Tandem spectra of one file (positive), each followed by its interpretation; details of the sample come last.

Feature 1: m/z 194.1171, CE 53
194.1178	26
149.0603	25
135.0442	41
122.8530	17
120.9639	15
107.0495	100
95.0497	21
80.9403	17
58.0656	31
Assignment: Not annotated. Retention time: 25.3 min.

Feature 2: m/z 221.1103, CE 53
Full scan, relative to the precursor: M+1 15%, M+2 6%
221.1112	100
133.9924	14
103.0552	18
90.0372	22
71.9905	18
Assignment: [M+H]+ of C12H16N2S: Xylazine, Cc1cccc(C)c1NC1=NCCCS1. Likely class: Benzene and substituted derivatives. Retention time: 25.2 min.
Peak assignments: 71.9905: C2H2NS+ (loss of C10H15N) | 90.0372: C3H8NS+ (loss of C9H9N) | 103.0552: C8H7+ (loss of C4H10N2S) | 221.1112: C12H17N2S+ (precursor)
Candidates for C12H16N2S [M+H]+, with the chance of each: Xylazine, Cc1cccc(C)c1NC1=NCCCS1 0.94 | something else 0.06

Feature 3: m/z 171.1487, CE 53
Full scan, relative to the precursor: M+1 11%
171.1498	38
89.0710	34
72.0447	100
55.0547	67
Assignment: Likely formula C9H18N2O ([M+H]+, ion C9H19N2O+). Retention time: 25.0 min.
Peak assignments: 55.0547: C4H7+ (loss of C5H12N2O) | 72.0447: C3H6NO+ (loss of C6H13N) | 89.0710: C3H9N2O+ (loss of C6H10) | 171.1498: C9H19N2O+ (precursor)
Candidates for C9H18N2O [M+H]+, with the chance of each: 3-Cyclohexyl-1,1-dimethylurea, CN(C)C(=O)NC1CCCCC1 0.33 | N,N,4,4,6-pentamethyl-5,6-dihydro-1,3-oxazin-2-amine, CC1CC(C)(C)N=C(N(C)C)O1 0.05 | something else 0.62

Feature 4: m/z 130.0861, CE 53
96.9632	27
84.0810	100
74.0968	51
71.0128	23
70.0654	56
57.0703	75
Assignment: Likely formula C6H11NO2 ([M+H]+, ion C6H12NO2+). Retention time: 25.0 min.
Peak assignments: 57.0703: C4H9+ (loss of C2H3NO2) | 70.0654: C4H8N+ (loss of C2H4O2) | 71.0128: C3H3O2+ (loss of C3H9N) | 74.0968: C4H12N+ (loss of C2O2) | 84.0810: C5H10N+ (loss of CH2O2)
Candidates for C6H11NO2 [M+H]+, with the chance of each: 2-iminohexanoic acid, CCCCC(=N)C(=O)O 0.04 | 2-imino-3-methylpentanoic acid, CCC(C)C(=N)C(=O)O 0.04 | Pipecolic acid, O=C(O)C1CCCCN1 0.03 | something else 0.89

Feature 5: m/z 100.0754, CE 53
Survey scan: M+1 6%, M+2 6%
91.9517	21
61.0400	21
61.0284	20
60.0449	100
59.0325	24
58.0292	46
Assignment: Composition C5H10NO+; not identified further. Retention time: 25.0 min.
Peak assignments: 58.0292: C2H4NO+ (loss of C3H6) | 60.0449: C2H6NO+ (loss of C3H4)

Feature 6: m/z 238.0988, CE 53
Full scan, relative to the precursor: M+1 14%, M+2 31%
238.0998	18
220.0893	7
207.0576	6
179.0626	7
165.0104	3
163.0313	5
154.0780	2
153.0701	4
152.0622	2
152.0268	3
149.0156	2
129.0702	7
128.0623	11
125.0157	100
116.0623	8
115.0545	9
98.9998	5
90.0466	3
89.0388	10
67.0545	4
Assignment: Putatively Ketamine (C13H16ClNO, [M+H]+): CNC1(c2ccccc2Cl)CCCCC1=O No standard was run, so an isomer is possible. Class: Benzenoids / Benzene and substituted derivatives. Retention time: 25.4 min.
Peak assignments: 67.0545: C5H7+ (loss of C8H10ClNO) | 89.0388: C7H5+ (loss of C6H12ClNO) | 98.9998: C5H4Cl+ (loss of C8H13NO) | 115.0545: C9H7+ (loss of C4H10ClNO) | 125.0157: C7H6Cl+ chlorobenzyl | 128.0623: C10H8+• | 129.0702: C10H9+ (loss of C3H8ClNO) | 149.0156: C9H6Cl+ (loss of C4H11NO) | 152.0268: C8H7ClN+ (loss of C5H10O) | 163.0313: C10H8Cl+ (loss of C3H9NO) | 165.0104: C9H6ClO+ (loss of C4H11N) | 238.0998: C13H17ClNO+ (precursor)

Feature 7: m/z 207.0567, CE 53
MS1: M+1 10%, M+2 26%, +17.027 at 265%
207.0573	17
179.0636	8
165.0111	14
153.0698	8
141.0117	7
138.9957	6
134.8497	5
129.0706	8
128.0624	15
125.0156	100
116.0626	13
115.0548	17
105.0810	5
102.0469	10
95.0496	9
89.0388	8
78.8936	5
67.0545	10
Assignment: Composition C12H12ClO+; not identified further. Retention time: 25.5 min.
Peak assignments: 67.0545: C5H7+ (loss of C7H5ClO) | 89.0388: C7H5+ (loss of C5H7ClO) | 95.0496: C6H7O+ (loss of C6H5Cl) | 102.0469: C8H6+• | 115.0548: C9H7+ (loss of C3H5ClO) | 116.0626: C9H8+• | 125.0156: C7H6Cl+ (loss of C5H6O) | 128.0624: C10H8+• | 129.0706: C10H9+ (loss of C2H3ClO) | 138.9957: C7H4ClO+ (loss of C5H8) | 153.0698: C12H9+ (loss of H3ClO) | 165.0111: C9H6ClO+ (loss of C3H6) | 179.0636: C11H12Cl+ (loss of CO) | 207.0573: C12H12ClO+ (precursor)

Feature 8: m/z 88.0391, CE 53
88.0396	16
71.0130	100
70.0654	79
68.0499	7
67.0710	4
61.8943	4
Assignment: Composition C3H6NO2+; not identified further. Retention time: 25.3 min.
Peak assignments: 71.0130: C3H3O2+ (loss of NH3) | 88.0396: C3H6NO2+ (precursor)

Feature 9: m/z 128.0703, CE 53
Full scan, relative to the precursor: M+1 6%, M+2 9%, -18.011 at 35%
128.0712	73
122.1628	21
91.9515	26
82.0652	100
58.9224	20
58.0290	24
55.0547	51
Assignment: Composition C6H10NO2+; not identified further. Retention time: 25.4 min.
Peak assignments: 55.0547: C4H7+ (loss of C2H3NO2) | 58.0290: C2H4NO+ (loss of C4H6O) | 82.0652: C5H8N+ (loss of CH2O2) | 128.0712: C6H10NO2+ (precursor)
Candidates for C6H9NO2 [M+H]+, with the chance of each: 2,3,4,5-tetrahydropyridine-2-carboxylic acid, O=C(O)C1CCCC=N1 0.17 | 4-Methylene-proline, C=C1CNC(C(=O)O)C1 0.12 | 4-methyl-2-pyrroline-5-carboxylic acid, CC1C=CNC1C(=O)O 0.10 | something else 0.61

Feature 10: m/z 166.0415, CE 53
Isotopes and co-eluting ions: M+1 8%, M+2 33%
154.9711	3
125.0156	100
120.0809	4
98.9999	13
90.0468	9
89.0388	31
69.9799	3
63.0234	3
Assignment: Composition C9H9ClN+; not identified further. Likely class: Benzene and substituted derivatives. Retention time: 25.1 min.
Peak assignments: 89.0388: C7H5+ (loss of C2H4ClN) | 98.9999: C5H4Cl+ (loss of C4H5N) | 125.0156: C7H6Cl+ (loss of C2H3N)

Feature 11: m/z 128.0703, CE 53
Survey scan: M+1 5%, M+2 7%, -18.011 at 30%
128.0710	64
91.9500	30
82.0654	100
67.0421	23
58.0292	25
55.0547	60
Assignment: Composition C6H10NO2+; not identified further. Retention time: 25.0 min.
Peak assignments: 55.0547: C4H7+ (loss of C2H3NO2) | 58.0292: C2H4NO+ (loss of C4H6O) | 82.0654: C5H8N+ (loss of CH2O2) | 128.0710: C6H10NO2+ (precursor)
Candidates for C6H9NO2 [M+H]+, with the chance of each: 4-Methylene-proline, C=C1CNC(C(=O)O)C1 0.12 | Baikiain, O=C(O)C1CC=CCN1 0.06 | 4-methyl-2-pyrroline-5-carboxylic acid, CC1C=CNC1C(=O)O 0.06 | 1,2,3,4-tetrahydropyridine-2-carboxylic acid, O=C(O)C1CCC=CN1 0.06 | something else 0.70

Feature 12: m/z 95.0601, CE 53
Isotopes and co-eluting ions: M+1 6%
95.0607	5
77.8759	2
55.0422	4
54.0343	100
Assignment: Composition C5H7N2+; not identified further. Retention time: 25.5 min.
Peak assignments: 54.0343: C3H4N+ (loss of C2H3N) | 95.0607: C5H7N2+ (precursor)

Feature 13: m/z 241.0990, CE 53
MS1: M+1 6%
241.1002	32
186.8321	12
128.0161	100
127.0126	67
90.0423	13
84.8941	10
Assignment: No annotation. Retention time: 25.2 min.

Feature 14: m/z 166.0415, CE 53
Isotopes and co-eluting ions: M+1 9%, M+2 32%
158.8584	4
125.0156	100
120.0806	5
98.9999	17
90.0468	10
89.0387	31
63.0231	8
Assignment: Composition C9H9ClN+; not identified further. Likely class: Benzene and substituted derivatives. Retention time: 25.5 min.
Peak assignments: 63.0231: C5H3+ (loss of C4H6ClN) | 89.0387: C7H5+ (loss of C2H4ClN) | 90.0468: C7H6+• | 98.9999: C5H4Cl+ (loss of C4H5N) | 125.0156: C7H6Cl+ (loss of C2H3N)

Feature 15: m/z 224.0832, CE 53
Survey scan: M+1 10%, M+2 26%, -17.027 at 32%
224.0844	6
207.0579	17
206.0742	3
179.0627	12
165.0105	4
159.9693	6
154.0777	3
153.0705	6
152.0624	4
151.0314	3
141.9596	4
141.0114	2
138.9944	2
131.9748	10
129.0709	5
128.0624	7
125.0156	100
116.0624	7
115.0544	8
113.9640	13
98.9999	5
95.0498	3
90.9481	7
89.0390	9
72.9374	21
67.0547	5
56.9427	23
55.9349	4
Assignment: Composition C12H15ClNO+; not identified further. Likely class: Benzene and substituted derivatives. Retention time: 25.3 min.
Peak assignments: 67.0547: C5H7+ (loss of C7H8ClNO) | 89.0390: C7H5+ (loss of C5H10ClNO) | 98.9999: C5H4Cl+ (loss of C7H11NO) | 115.0544: C9H7+ (loss of C3H8ClNO) | 125.0156: C7H6Cl+ (loss of C5H9NO) | 129.0709: C10H9+ (loss of C2H6ClNO) | 179.0627: C11H12Cl+ (loss of CH3NO) | 207.0579: C12H12ClO+ (loss of NH3) | 224.0844: C12H15ClNO+ (precursor)

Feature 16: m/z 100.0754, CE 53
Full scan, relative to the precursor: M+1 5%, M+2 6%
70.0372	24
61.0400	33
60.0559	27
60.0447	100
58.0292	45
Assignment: Composition C5H10NO+; not identified further. Retention time: 25.4 min.
Peak assignments: 58.0292: C2H4NO+ (loss of C3H6) | 60.0447: C2H6NO+ (loss of C3H4)

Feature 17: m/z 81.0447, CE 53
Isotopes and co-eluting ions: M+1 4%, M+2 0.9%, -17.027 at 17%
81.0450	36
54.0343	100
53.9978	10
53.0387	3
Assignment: Likely formula C4H4N2 ([M+H]+, ion C4H5N2+). Retention time: 25.4 min.
Peak assignments: 54.0343: C3H4N+ (loss of HCN) | 81.0450: C4H5N2+ (precursor)
Candidates, with the chance of each: Pyrimidine, c1cncnc1 as [M+H]+ 0.18 | 1H-imidazol-5-ylmethanol, OCc1cnc[nH]1 as [M+H-H2O]+ 0.07 | Pyrazine, c1cnccn1 as [M+H]+ 0.03 | something else 0.72

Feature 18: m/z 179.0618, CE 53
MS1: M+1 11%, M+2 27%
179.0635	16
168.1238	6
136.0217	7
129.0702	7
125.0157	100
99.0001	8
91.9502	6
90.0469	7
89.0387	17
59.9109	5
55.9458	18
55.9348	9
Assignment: Composition C11H12Cl+; not identified further. Likely class: Benzene and substituted derivatives. Retention time: 25.0 min.
Peak assignments: 89.0387: C7H5+ (loss of C4H7Cl) | 99.0001: C5H4Cl+ (loss of C6H8) | 125.0157: C7H6Cl+ (loss of C4H6) | 129.0702: C10H9+ (loss of CH3Cl) | 179.0635: C11H12Cl+ (precursor)

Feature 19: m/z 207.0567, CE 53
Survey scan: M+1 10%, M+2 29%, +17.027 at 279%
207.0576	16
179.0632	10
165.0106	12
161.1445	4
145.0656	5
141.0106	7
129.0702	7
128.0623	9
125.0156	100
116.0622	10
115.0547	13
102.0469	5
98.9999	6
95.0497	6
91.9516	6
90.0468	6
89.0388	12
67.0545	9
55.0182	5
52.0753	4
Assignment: Composition C12H12ClO+; not identified further. Retention time: 25.1 min.
Peak assignments: 55.0182: C3H3O+ (loss of C9H9Cl) | 67.0545: C5H7+ (loss of C7H5ClO) | 89.0388: C7H5+ (loss of C5H7ClO) | 95.0497: C6H7O+ (loss of C6H5Cl) | 98.9999: C5H4Cl+ (loss of C7H8O) | 115.0547: C9H7+ (loss of C3H5ClO) | 116.0622: C9H8+• | 125.0156: C7H6Cl+ (loss of C5H6O) | 129.0702: C10H9+ (loss of C2H3ClO) | 141.0106: C7H6ClO+ (loss of C5H6) | 145.0656: C10H9O+ (loss of C2H3Cl) | 165.0106: C9H6ClO+ (loss of C3H6) | 179.0632: C11H12Cl+ (loss of CO) | 207.0576: C12H12ClO+ (precursor)

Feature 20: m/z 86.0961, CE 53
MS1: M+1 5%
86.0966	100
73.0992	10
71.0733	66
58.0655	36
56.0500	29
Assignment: Composition C5H12N+; not identified further. Likely class: Organonitrogen compounds. Retention time: 25.3 min.
Peak assignments: 56.0500: C3H6N+ (loss of C2H6) | 58.0655: C3H8N+ (loss of C2H4) | 86.0966: C5H12N+ (precursor)

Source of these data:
Species: Rattus norvegicus
MS platform: Thermo Q Exactive Orbitrap
Health: control (group housed)
Treatment: vehicle (saline)
Time: 3 weeks treatment
Material: serum
Run details: group: Control; chromatography: HILIC; SeQuant ZIC-HILIC (150 x 2.1mm,5um)
Data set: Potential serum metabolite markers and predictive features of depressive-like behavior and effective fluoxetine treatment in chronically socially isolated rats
